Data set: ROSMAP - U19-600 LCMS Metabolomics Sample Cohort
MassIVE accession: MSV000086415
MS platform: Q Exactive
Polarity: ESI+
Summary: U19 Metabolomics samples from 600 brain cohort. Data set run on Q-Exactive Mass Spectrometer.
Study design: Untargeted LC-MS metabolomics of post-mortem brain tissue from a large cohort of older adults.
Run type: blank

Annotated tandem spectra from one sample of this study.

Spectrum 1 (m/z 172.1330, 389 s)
(67.0548, 61) C5H7+ (C4H11NO2 lost)
(81.0704, 7) C6H9+ (C3H9NO2 lost)
(83.0861, 7) C6H11+ (C3H7NO2 lost)
(86.0969, 11)
(95.0859, 9) C7H11+ (C2H7NO2 lost)
(100.1123, 84)
(109.1013, 100) C8H13+ (CH5NO2 lost)
(110.1049, 8)
(111.0808, 7) C7H11O+ (C2H7NO lost)
(119.0858, 7) C9H11+ (2 H2O + NH3 lost)
(128.1431, 24)
(131.9301, 8)
(137.0962, 6) C9H13O+ (H2O + NH3 lost)
(155.1062, 13) C9H15O2+ (NH3 lost)
Assignment: Composition C9H18NO2+; not identified further.

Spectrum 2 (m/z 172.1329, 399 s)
(58.0659, 8)
(67.0548, 55) C5H7+ (C4H11NO2 lost)
(72.0450, 6)
(72.0814, 8)
(86.0968, 11)
(89.0714, 6)
(95.0858, 9) C7H11+ (C2H7NO2 lost)
(100.1124, 98)
(101.1157, 5)
(109.1014, 100) C8H13+ (CH5NO2 lost)
(110.1047, 11)
(119.0856, 7) C9H11+ (2 H2O + NH3 lost)
(128.1434, 28)
(155.1063, 13) C9H15O2+ (NH3 lost)
Assignment: Composition C9H18NO2+; not identified further.

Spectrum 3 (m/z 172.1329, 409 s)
(58.0658, 8)
(67.0548, 41) C5H7+ (C4H11NO2 lost)
(71.0498, 4) C4H7O+ (C5H11NO lost)
(72.0814, 5)
(83.0860, 6) C6H11+ (C3H7NO2 lost)
(86.0968, 14)
(100.1124, 100)
(101.1157, 7)
(109.1014, 75) C8H13+ (CH5NO2 lost)
(110.1047, 6)
(119.0855, 8) C9H11+ (2 H2O + NH3 lost)
(128.1434, 26)
(149.9400, 5)
(155.1064, 13) C9H15O2+ (NH3 lost)
Assignment: Composition C9H18NO2+; not identified further.

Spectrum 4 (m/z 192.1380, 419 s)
(58.0659, 4)
(69.8846, 3)
(70.0414, 4)
(72.9739, 4)
(100.0762, 5) C5H10NO+ (C7H8 lost)
(108.9041, 4)
(109.0651, 4)
(117.1437, 4)
(119.0492, 100) C8H7O+ (C4H11N lost)
(120.0525, 9)
(123.9651, 4)
(128.0189, 5)
(135.0439, 18)
(192.1380, 62) precursor
Assignment: Composition C12H18NO+; not identified further. Likely class: Benzene and substituted derivatives.

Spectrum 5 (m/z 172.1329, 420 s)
(58.0658, 5)
(67.0548, 30) C5H7+ (C4H11NO2 lost)
(72.0814, 8)
(81.0704, 5) C6H9+ (C3H9NO2 lost)
(86.0968, 13)
(89.0712, 4)
(91.0547, 5) C7H7+ (C2H11NO2 lost)
(100.1124, 100)
(101.1157, 7)
(109.1014, 62) C8H13+ (CH5NO2 lost)
(110.1046, 4)
(119.0855, 6) C9H11+ (2 H2O + NH3 lost)
(128.1433, 30)
(155.1062, 7) C9H15O2+ (NH3 lost)
Assignment: Composition C9H18NO2+; not identified further.

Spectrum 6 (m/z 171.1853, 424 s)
(67.0548, 23) C5H7+ (C5H16N2 lost)
(72.0450, 7)
(72.0813, 6) C4H10N+ (C6H13N lost)
(83.0861, 4) C6H11+ (C4H12N2 lost)
(86.0969, 6) C5H12N+ (C5H11N lost)
(89.0713, 11)
(95.0858, 5)
(100.1124, 100) C6H14N+ (C4H9N lost)
(101.1156, 5)
(109.1014, 43)
(128.1433, 18) C8H18N+ (C2H5N lost)
(137.0959, 3)
(155.1064, 7)
(171.1850, 4) precursor
Assignment: C10H23N2+; most likely C10H22N2 as [M+H]+. No structure assigned.

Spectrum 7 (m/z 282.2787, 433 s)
(55.0549, 19) C4H7+
(57.0706, 24) C4H9+
(60.0451, 22) C2H6NO+
(69.0704, 42) C5H9+
(71.0860, 15) C5H11+
(81.0703, 13) C6H9+
(83.0859, 35) C6H11+ (C12H25NO lost)
(85.1016, 12) C6H13+ (C12H23NO lost)
(91.8885, 11)
(97.1014, 32) C7H13+ (C11H23NO lost)
(111.1170, 18) C8H15+ (C10H21NO lost)
(240.2682, 21) C16H34N+ (C2H2O lost)
(247.2417, 10) C18H31+ (H2O + NH3 lost)
(282.2784, 100) precursor
Assignment: Composition C18H36NO+; not identified further.
Possible structures (probability): N-[(E)-hexadec-2-enyl]acetamide, CCCCCCCCCCCCCC=CCNC(C)=O as [M+H]+, p=0.26; N-[(2S,3R)-3-hydroxyhexadecan-2-yl]acetamide, CCCCCCCCCCCCCC(O)C(C)NC(C)=O as [M+H-H2O]+, p=0.08; something else, p=0.66

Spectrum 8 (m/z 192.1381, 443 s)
(119.0492, 100) C8H7O+ (C4H11N lost)
(120.0526, 8)
(171.1189, 6)
(174.0857, 6)
(180.8633, 6)
(192.1381, 76) precursor
Assignment: Composition C12H18NO+; not identified further.

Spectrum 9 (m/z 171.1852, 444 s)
(55.0550, 2)
(67.0549, 11) C5H7+ (C5H16N2 lost)
(72.0449, 4)
(72.0813, 5) C4H10N+ (C6H13N lost)
(86.0968, 5) C5H12N+ (C5H11N lost)
(89.0713, 5)
(100.1123, 100) C6H14N+ (C4H9N lost)
(101.1157, 4)
(109.1013, 16)
(119.0855, 2)
(122.0819, 1)
(128.1434, 13) C8H18N+ (C2H5N lost)
(155.1064, 4)
(171.1852, 3) precursor
Assignment: C10H23N2+; most likely C10H22N2 as [M+H]+. No structure assigned.

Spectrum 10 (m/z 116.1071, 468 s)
(55.0550, 6) C4H7+ (C2H7NO lost)
(58.0659, 6) C3H8N+ (C3H6O lost)
(59.0338, 3)
(70.0658, 15) C4H8N+ (C2H6O lost)
(70.9986, 4)
(71.0861, 5) C5H11+ (CH3NO lost)
(72.0814, 45) C4H10N+ (C2H4O lost)
(74.0970, 71) C4H12N+ (C2H2O lost)
(75.1004, 8)
(81.0704, 10) C6H9+ (H2O + NH3 lost)
(98.0967, 100) C6H12N+ (H2O lost)
(99.1001, 9)
(100.1124, 91)
(116.1071, 40) precursor
Assignment: Composition C6H14NO+; not identified further. Likely class: Organooxygen compounds.

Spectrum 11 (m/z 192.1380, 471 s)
(78.9235, 5)
(92.0294, 6)
(119.0492, 100) C8H7O+ (C4H11N lost)
(119.9755, 5)
(120.0526, 10)
(147.0290, 6)
(176.7975, 6)
(192.1380, 56) precursor
Assignment: Composition C12H18NO+; not identified further. Likely class: Benzene and substituted derivatives.

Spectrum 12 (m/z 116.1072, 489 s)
(55.0550, 9) C4H7+ (C2H7NO lost)
(56.0502, 5) C3H6N+ (C3H8O lost)
(57.0707, 5) C4H9+ (C2H5NO lost)
(60.0451, 4) C2H6NO+ (C4H8 lost)
(70.0658, 15) C4H8N+ (C2H6O lost)
(72.0814, 36) C4H10N+ (C2H4O lost)
(74.0970, 100) C4H12N+ (C2H2O lost)
(75.1004, 7)
(79.0547, 4)
(81.0704, 14) C6H9+ (H2O + NH3 lost)
(98.0968, 84) C6H12N+ (H2O lost)
(99.1002, 7)
(100.1124, 60)
(116.1071, 47) precursor
Assignment: Composition C6H14NO+; not identified further. Likely class: Organooxygen compounds.
